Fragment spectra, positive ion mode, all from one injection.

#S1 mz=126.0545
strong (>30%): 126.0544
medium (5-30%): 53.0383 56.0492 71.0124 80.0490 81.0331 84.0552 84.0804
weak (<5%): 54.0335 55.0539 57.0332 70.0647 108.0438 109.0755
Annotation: C6H8NO2+; most likely C6H7NO2 as [M+H]+. No structure assigned. It comes off at 259 s. Energy setting: 35.
Chance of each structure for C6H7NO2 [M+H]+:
2-methyl-4H-1,4-oxazepin-5-one, CC1=CNC(=O)C=CO1: 6%
Cc1occc(=O)c1N (in silico): 4%
Cc1c(N)occc1=O (in silico): 3%
none of these: 87%
Annotated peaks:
53.0383 C4H5+ (C2H3NO2 lost)
54.0335 C3H4N+ (C3H4O2 lost)
55.0539 C4H7+ (C2HNO2 lost)
56.0492 C3H6N+ (C3H2O2 lost)
57.0332 C3H5O+ (C3H3NO lost)
70.0647 C4H8N+ (C2O2 lost)
71.0124 C3H3O2+ (C3H5N lost)
80.0490 C5H6N+ (CH2O2 lost)
81.0331 C5H5O+ (CH3NO lost)
108.0438 C6H6NO+ (H2O lost)
126.0544 C6H8NO2+ (precursor)

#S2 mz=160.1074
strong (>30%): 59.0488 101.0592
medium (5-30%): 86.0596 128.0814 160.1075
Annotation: C6H14N3O2+; most likely C6H13N3O2 as [M+H]+. No structure assigned. It comes off at 260 s. Energy setting: 35.
Chance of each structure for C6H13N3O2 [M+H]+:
Guanidinobutyric acid methyl ester, COC(=O)CCCNC(=N)N: 49%
none of these: 51%
Annotated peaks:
59.0488 C3H7O+
86.0596 C4H8NO+ (C2H6N2O lost)
101.0592 C5H9O2+ (CH5N3 lost)
128.0814 C5H10N3O+ (CH4O lost)
160.1075 C6H14N3O2+ (precursor)

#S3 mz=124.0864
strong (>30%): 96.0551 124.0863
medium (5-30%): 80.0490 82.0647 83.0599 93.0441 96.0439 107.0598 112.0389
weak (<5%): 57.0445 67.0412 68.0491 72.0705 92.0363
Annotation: Ion formula C6H10N3+; adduct and structure open. It comes off at 260 s. Energy setting: 35.
Annotated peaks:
57.0445 C2H5N2+ (C4H5N lost)
68.0491 C4H6N+ (C2H4N2 lost)
80.0490 C5H6N+ (CH4N2 lost)
82.0647 C5H8N+ (CH2N2 lost)
83.0599 C4H7N2+ (C2H3N lost)
92.0363 C5H4N2+•
93.0441 C5H5N2+ (CH5N lost)
96.0551 C4H6N3+ (C2H4 lost)
107.0598 C6H7N2+ (NH3 lost)
124.0863 C6H10N3+ (precursor)

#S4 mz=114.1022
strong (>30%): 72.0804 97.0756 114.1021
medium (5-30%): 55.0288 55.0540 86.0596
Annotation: C5H12N3+; most likely C5H11N3 as [M+H]+. No structure assigned. It comes off at 260 s. Energy setting: 35.
Chance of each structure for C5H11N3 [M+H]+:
2-but-3-enylguanidine, C=CCCN=C(N)N: 5%
pyrrolidine-1-carboximidamide, N=C(N)N1CCCC1: 5%
4,5,6,7-tetrahydro-1H-1,3-diazepin-2-amine, NC1=NCCCCN1: 3%
none of these: 87%
Annotated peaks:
55.0288 C2H3N2+ (C3H9N lost)
55.0540 C4H7+ (CH5N3 lost)
72.0804 C4H10N+ (CH2N2 lost)
97.0756 C5H9N2+ (NH3 lost)
114.1021 C5H12N3+ (precursor)

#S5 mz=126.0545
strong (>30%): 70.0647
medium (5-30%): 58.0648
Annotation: Ion formula C6H8NO2+; adduct and structure open. It comes off at 261 s. Energy setting: 35.
Annotated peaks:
70.0647 C4H8N+ (C2O2 lost)

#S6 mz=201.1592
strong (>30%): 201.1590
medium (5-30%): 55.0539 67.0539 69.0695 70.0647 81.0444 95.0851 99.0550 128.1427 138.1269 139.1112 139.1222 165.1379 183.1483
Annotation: Ion formula C10H21N2O2+; adduct and structure open. It comes off at 262 s. Energy setting: 35.
Annotated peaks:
55.0539 C4H7+
67.0539 C5H7+
69.0695 C5H9+
70.0647 C4H8N+
81.0444 C4H5N2+
95.0851 C7H11+
99.0550 C4H7N2O+
128.1427 C8H18N+ (C2H3NO2 lost)
138.1269 C9H16N+ (CH5NO2 lost)
139.1112 C9H15O+ (CH6N2O lost)
139.1222 C8H15N2+ (C2H6O2 lost)
165.1379 C10H17N2+ (2 H2O lost)
183.1483 C10H19N2O+ (H2O lost)
201.1590 C10H21N2O2+ (precursor)

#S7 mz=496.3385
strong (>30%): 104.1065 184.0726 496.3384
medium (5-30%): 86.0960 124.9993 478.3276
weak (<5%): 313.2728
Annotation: Level 3: LPC 16:0 | C24H50NO7P | [M+H]+. Branching and the place of the chain on the backbone are not determined. It comes off at 263 s. Energy setting: 35.
Annotated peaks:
86.0960 C5H12N+
104.1065 C5H14NO+
124.9993 C2H6O4P+
184.0726 C5H15NO4P+
313.2728 C19H37O3+
478.3276 C24H49NO6P+ (H2O lost)
496.3384 C24H51NO7P+ (precursor)

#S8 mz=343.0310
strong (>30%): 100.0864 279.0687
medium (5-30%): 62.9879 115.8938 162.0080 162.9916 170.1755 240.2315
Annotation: Not annotated. It comes off at 263 s. Energy setting: 35.

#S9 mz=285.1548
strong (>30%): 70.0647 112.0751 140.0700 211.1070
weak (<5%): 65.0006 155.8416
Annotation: C12H21N4O4+; most likely C12H20N4O4 as [M+H]+. No structure assigned. It comes off at 263 s. Energy setting: 35.
Chance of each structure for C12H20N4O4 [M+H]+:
CC(=O)N1CCCC1C(=O)NC(C)C(=O)NCC(N)=O (in silico): 23%
none of these: 77%
Annotated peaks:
70.0647 C4H8N+
112.0751 C6H10NO+
140.0700 C7H10NO2+
211.1070 C10H15N2O3+ (C2H6N2O lost)

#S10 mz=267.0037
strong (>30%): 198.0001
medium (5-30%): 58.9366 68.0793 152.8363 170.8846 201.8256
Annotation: Not annotated. It comes off at 264 s. Energy setting: 35.

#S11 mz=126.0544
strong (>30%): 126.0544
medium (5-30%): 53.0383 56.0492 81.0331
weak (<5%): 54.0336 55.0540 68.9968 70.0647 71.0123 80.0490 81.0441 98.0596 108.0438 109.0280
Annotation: Ion formula C6H8NO2+; adduct and structure open. It comes off at 264 s. Energy setting: 35.
Annotated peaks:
53.0383 C4H5+ (C2H3NO2 lost)
54.0336 C3H4N+ (C3H4O2 lost)
55.0540 C4H7+ (C2HNO2 lost)
56.0492 C3H6N+ (C3H2O2 lost)
68.9968 C3HO2+ (C3H7N lost)
70.0647 C4H8N+ (C2O2 lost)
71.0123 C3H3O2+ (C3H5N lost)
80.0490 C5H6N+ (CH2O2 lost)
81.0331 C5H5O+ (CH3NO lost)
98.0596 C5H8NO+ (CO lost)
108.0438 C6H6NO+ (H2O lost)
109.0280 C6H5O2+ (NH3 lost)
126.0544 C6H8NO2+ (precursor)

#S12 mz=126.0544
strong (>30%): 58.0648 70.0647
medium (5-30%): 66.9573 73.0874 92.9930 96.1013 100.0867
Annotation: Ion formula C6H8NO2+; adduct and structure open. It comes off at 265 s. Energy setting: 35.
Annotated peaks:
70.0647 C4H8N+ (C2O2 lost)

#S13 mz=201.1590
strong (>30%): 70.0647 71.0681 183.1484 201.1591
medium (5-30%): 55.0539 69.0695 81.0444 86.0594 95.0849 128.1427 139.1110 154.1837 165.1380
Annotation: Ion formula C10H21N2O2+; adduct and structure open. It comes off at 265 s. Energy setting: 35.
Annotated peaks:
55.0539 C4H7+
69.0695 C5H9+
70.0647 C4H8N+
81.0444 C4H5N2+
86.0594 C4H8NO+
95.0849 C7H11+
128.1427 C8H18N+ (C2H3NO2 lost)
139.1110 C9H15O+ (CH6N2O lost)
165.1380 C10H17N2+ (2 H2O lost)
183.1484 C10H19N2O+ (H2O lost)
201.1591 C10H21N2O2+ (precursor)

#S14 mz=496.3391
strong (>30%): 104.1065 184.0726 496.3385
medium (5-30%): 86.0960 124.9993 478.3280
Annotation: LPC 16:0, C24H50NO7P, [M+H]+; lysophosphatidylcholine by its class-specific fragments. It comes off at 265 s. Energy setting: 35.
Annotated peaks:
86.0960 C5H12N+
104.1065 C5H14NO+
124.9993 C2H6O4P+
184.0726 C5H15NO4P+
478.3280 C24H49NO6P+ (H2O lost)
496.3385 C24H51NO7P+ (precursor)

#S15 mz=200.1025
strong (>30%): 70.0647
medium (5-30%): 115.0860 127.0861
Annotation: C8H14N3O3+; most likely C8H13N3O3 as [M+H]+. No structure assigned. It comes off at 266 s. Energy setting: 35.
Chance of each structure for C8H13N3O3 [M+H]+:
1-(2-formamidoacetyl)pyrrolidine-2-carboxamide, NC(=O)C1CCCN1C(=O)CNC=O: 42%
none of these: 58%
Annotated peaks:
70.0647 C4H8N+
115.0860 C5H11N2O+ (C3H3NO2 lost)
127.0861 C6H11N2O+ (C2H3NO2 lost)

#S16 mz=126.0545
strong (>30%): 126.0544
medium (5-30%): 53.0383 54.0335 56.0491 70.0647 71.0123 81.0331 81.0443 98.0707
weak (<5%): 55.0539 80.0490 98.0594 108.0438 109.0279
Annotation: C6H8NO2+; most likely C6H7NO2 as [M+H]+. No structure assigned. It comes off at 268 s. Energy setting: 35.
Chance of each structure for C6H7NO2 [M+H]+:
2-methyl-4H-1,4-oxazepin-5-one, CC1=CNC(=O)C=CO1: 6%
Cc1occc(=O)c1N (in silico): 4%
Cc1c(N)occc1=O (in silico): 3%
none of these: 87%
Annotated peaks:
53.0383 C4H5+ (C2H3NO2 lost)
54.0335 C3H4N+ (C3H4O2 lost)
55.0539 C4H7+ (C2HNO2 lost)
56.0491 C3H6N+ (C3H2O2 lost)
70.0647 C4H8N+ (C2O2 lost)
71.0123 C3H3O2+ (C3H5N lost)
80.0490 C5H6N+ (CH2O2 lost)
81.0331 C5H5O+ (CH3NO lost)
98.0594 C5H8NO+ (CO lost)
108.0438 C6H6NO+ (H2O lost)
109.0279 C6H5O2+ (NH3 lost)
126.0544 C6H8NO2+ (precursor)

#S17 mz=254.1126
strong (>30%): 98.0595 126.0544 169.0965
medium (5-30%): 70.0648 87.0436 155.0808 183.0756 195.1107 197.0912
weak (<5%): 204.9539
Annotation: Ion formula C11H16N3O4+; adduct and structure open. Class: Carboxylic acids and derivatives. It comes off at 268 s. Energy setting: 35.
Annotated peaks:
70.0648 C4H8N+
87.0436 C4H7O2+
98.0595 C5H8NO+
126.0544 C6H8NO2+
155.0808 C7H11N2O2+ (C4H5NO2 lost)
169.0965 C8H13N2O2+ (C3H3NO2 lost)
183.0756 C8H11N2O3+ (C3H5NO lost)
197.0912 C9H13N2O3+ (C2H3NO lost)

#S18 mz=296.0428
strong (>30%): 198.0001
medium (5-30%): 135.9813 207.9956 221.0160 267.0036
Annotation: No annotation. It comes off at 268 s. Energy setting: 35.

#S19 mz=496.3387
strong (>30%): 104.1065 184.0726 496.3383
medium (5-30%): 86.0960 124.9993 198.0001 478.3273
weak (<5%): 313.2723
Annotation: lysophosphatidylcholine; LPC 16:0; C24H50NO7P; [M+H]+. Branching and the place of the chain on the backbone are not determined. It comes off at 269 s. Energy setting: 35.
Annotated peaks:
86.0960 C5H12N+
104.1065 C5H14NO+
124.9993 C2H6O4P+
184.0726 C5H15NO4P+
313.2723 C19H37O3+
478.3273 C24H49NO6P+ (H2O lost)
496.3383 C24H51NO7P+ (precursor)

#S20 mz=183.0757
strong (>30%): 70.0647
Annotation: Ion formula C8H11N2O3+; adduct and structure open. It comes off at 270 s. Energy setting: 35.
Annotated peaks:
70.0647 C4H8N+

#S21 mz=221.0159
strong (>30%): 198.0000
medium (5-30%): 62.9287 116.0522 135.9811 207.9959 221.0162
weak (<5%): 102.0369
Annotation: No confident match or formula. It comes off at 270 s. Energy setting: 35.

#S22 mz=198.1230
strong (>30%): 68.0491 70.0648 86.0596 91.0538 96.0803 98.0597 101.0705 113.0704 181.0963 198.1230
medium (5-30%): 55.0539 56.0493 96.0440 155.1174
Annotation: Ion formula C9H16N3O2+; adduct and structure open. It comes off at 270 s. Energy setting: 35.
Annotated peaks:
55.0539 C4H7+
56.0493 C3H6N+
68.0491 C4H6N+
70.0648 C4H8N+
86.0596 C4H8NO+
91.0538 C7H7+
96.0440 C5H6NO+
96.0803 C6H10N+
98.0597 C5H8NO+
101.0705 C4H9N2O+ (C5H7NO lost)
113.0704 C5H9N2O+ (C4H7NO lost)
155.1174 C8H15N2O+ (HNCO lost)
181.0963 C9H13N2O2+ (NH3 lost)
198.1230 C9H16N3O2+ (precursor)

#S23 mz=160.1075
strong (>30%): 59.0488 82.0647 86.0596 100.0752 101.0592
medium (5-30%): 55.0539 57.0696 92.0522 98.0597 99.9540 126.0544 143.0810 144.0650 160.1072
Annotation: C6H14N3O2+; most likely C6H13N3O2 as [M+H]+. No structure assigned. It comes off at 271 s. Energy setting: 35.
Chance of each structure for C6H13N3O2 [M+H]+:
delta-guanidinovaleric acid, N=C(N)NCCCCC(=O)O: 34%
none of these: 66%
Annotated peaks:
55.0539 C4H7+
57.0696 C4H9+
59.0488 C3H7O+
82.0647 C5H8N+ (CH6N2O2 lost)
86.0596 C4H8NO+ (C2H6N2O lost)
98.0597 C5H8NO+ (CH6N2O lost)
100.0752 C5H10NO+ (CH4N2O lost)
101.0592 C5H9O2+ (CH5N3 lost)
143.0810 C6H11N2O2+ (NH3 lost)
160.1072 C6H14N3O2+ (precursor)

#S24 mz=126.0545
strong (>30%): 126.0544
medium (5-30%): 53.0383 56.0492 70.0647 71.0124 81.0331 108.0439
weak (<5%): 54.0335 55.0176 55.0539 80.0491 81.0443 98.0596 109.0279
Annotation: Ion formula C6H8NO2+; adduct and structure open. It comes off at 271 s. Energy setting: 35.
Annotated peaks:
53.0383 C4H5+ (C2H3NO2 lost)
54.0335 C3H4N+ (C3H4O2 lost)
55.0176 C3H3O+ (C3H5NO lost)
55.0539 C4H7+ (C2HNO2 lost)
56.0492 C3H6N+ (C3H2O2 lost)
70.0647 C4H8N+ (C2O2 lost)
71.0124 C3H3O2+ (C3H5N lost)
80.0491 C5H6N+ (CH2O2 lost)
81.0331 C5H5O+ (CH3NO lost)
98.0596 C5H8NO+ (CO lost)
108.0439 C6H6NO+ (H2O lost)
109.0279 C6H5O2+ (NH3 lost)
126.0544 C6H8NO2+ (precursor)

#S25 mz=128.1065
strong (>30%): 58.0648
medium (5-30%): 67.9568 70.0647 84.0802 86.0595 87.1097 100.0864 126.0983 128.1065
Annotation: Ion formula C7H14NO+; adduct and structure open. It comes off at 271 s. Energy setting: 35.
Annotated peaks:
58.0648 C3H8N+ (C4H6O lost)
70.0647 C4H8N+ (C3H6O lost)
84.0802 C5H10N+ (C2H4O lost)
86.0595 C4H8NO+ (C3H6 lost)
128.1065 C7H14NO+ (precursor)

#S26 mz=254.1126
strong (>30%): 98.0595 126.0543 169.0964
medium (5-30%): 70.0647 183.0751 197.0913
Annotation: Ion formula C11H16N3O4+; adduct and structure open. Class: Carboxylic acids and derivatives. It comes off at 272 s. Energy setting: 35.
Annotated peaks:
70.0647 C4H8N+
98.0595 C5H8NO+
126.0543 C6H8NO2+
169.0964 C8H13N2O2+ (C3H3NO2 lost)
183.0751 C8H11N2O3+ (C3H5NO lost)
197.0913 C9H13N2O3+ (C2H3NO lost)

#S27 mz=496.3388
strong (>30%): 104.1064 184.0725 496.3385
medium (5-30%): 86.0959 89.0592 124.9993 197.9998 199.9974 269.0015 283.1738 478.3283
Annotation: lysophosphatidylcholine; LPC 16:0; C24H50NO7P; [M+H]+. The spectrum gives chain length, not branching or attachment site. It comes off at 272 s. Energy setting: 35.
Annotated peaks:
86.0959 C5H12N+
104.1064 C5H14NO+
124.9993 C2H6O4P+
184.0725 C5H15NO4P+
478.3283 C24H49NO6P+ (H2O lost)
496.3385 C24H51NO7P+ (precursor)

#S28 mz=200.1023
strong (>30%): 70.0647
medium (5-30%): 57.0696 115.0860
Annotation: C8H14N3O3+; most likely C8H13N3O3 as [M+H]+. No structure assigned. Class: Carboxylic acids and derivatives. It comes off at 272 s. Energy setting: 35.
Chance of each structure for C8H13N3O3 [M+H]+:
1-(2-formamidoacetyl)pyrrolidine-2-carboxamide, NC(=O)C1CCCN1C(=O)CNC=O: 42%
none of these: 58%
Annotated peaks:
57.0696 C4H9+
70.0647 C4H8N+
115.0860 C5H11N2O+ (C3H3NO2 lost)

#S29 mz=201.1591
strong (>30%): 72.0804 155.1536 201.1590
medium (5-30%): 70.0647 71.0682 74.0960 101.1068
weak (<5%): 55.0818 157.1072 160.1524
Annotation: Ion formula C10H21N2O2+; adduct and structure open. It comes off at 272 s. Energy setting: 35.
Annotated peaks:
70.0647 C4H8N+
72.0804 C4H10N+
74.0960 C4H12N+
101.1068 C5H13N2+
155.1536 C9H19N2+ (CH2O2 lost)
201.1590 C10H21N2O2+ (precursor)

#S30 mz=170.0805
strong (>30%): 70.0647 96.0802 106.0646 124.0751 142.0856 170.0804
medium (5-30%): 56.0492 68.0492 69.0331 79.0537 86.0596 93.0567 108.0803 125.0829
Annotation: Ion formula C8H12NO3+; adduct and structure open. It comes off at 273 s. Energy setting: 35.
Chance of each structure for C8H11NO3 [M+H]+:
CC1OC(=O)C2CCCN2C1=O: 13%
none of these: 87%
Annotated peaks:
56.0492 C3H6N+
68.0492 C4H6N+
69.0331 C4H5O+
70.0647 C4H8N+
79.0537 C6H7+ (C2H5NO3 lost)
86.0596 C4H8NO+ (C4H4O2 lost)
93.0567 C6H7N+•
96.0802 C6H10N+ (C2H2O3 lost)
106.0646 C7H8N+ (CH2O2 + H2O lost)
108.0803 C7H10N+ (CH2O3 lost)
124.0751 C7H10NO+ (CH2O2 lost)
142.0856 C7H12NO2+ (CO lost)
170.0804 C8H12NO3+ (precursor)

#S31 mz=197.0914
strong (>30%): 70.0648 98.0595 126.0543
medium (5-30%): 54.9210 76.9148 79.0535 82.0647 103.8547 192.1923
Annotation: Ion formula C9H13N2O3+; adduct and structure open. It comes off at 273 s. Energy setting: 35.
Chance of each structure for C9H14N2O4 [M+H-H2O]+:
2-[[2-(2-oxopyrrolidin-1-yl)acetyl]amino]propanoic acid, CC(NC(=O)CN1CCCC1=O)C(=O)O: 23%
none of these: 77%
Annotated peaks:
70.0648 C4H8N+
79.0535 C6H7+
82.0647 C5H8N+
98.0595 C5H8NO+ (C4H5NO2 lost)
126.0543 C6H8NO2+ (C3H5NO lost)

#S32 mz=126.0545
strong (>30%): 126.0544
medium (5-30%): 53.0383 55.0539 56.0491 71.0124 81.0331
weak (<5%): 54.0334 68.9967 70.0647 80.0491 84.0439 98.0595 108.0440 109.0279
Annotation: Ion formula C6H8NO2+; adduct and structure open. It comes off at 274 s. Energy setting: 35.
Annotated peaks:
53.0383 C4H5+ (C2H3NO2 lost)
54.0334 C3H4N+ (C3H4O2 lost)
55.0539 C4H7+ (C2HNO2 lost)
56.0491 C3H6N+ (C3H2O2 lost)
68.9967 C3HO2+ (C3H7N lost)
70.0647 C4H8N+ (C2O2 lost)
71.0124 C3H3O2+ (C3H5N lost)
80.0491 C5H6N+ (CH2O2 lost)
81.0331 C5H5O+ (CH3NO lost)
84.0439 C4H6NO+ (C2H2O lost)
98.0595 C5H8NO+ (CO lost)
108.0440 C6H6NO+ (H2O lost)
109.0279 C6H5O2+ (NH3 lost)
126.0544 C6H8NO2+ (precursor)

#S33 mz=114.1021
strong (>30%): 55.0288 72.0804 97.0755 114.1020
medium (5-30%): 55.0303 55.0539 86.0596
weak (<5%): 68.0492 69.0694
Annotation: C5H12N3+; most likely C5H11N3 as [M+H]+. No structure assigned. It comes off at 274 s. Energy setting: 35.
Chance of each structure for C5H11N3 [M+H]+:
pyrrolidine-1-carboximidamide, N=C(N)N1CCCC1: 10%
none of these: 90%
Annotated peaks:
55.0288 C2H3N2+ (C3H9N lost)
55.0539 C4H7+ (CH5N3 lost)
68.0492 C4H6N+ (CH6N2 lost)
72.0804 C4H10N+ (CH2N2 lost)
97.0755 C5H9N2+ (NH3 lost)
114.1020 C5H12N3+ (precursor)

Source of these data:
Organism or sample type: Homo sapiens
MS platform: Obitrap ID-X Tribrid
Material: tibial bone
Decomposition stage: Fresh
Time: 2-10 days (fresh, pre-placement)
Clinical group: deceased body donor
Method: HILIC, positive ESI, metabolomics
Dataset: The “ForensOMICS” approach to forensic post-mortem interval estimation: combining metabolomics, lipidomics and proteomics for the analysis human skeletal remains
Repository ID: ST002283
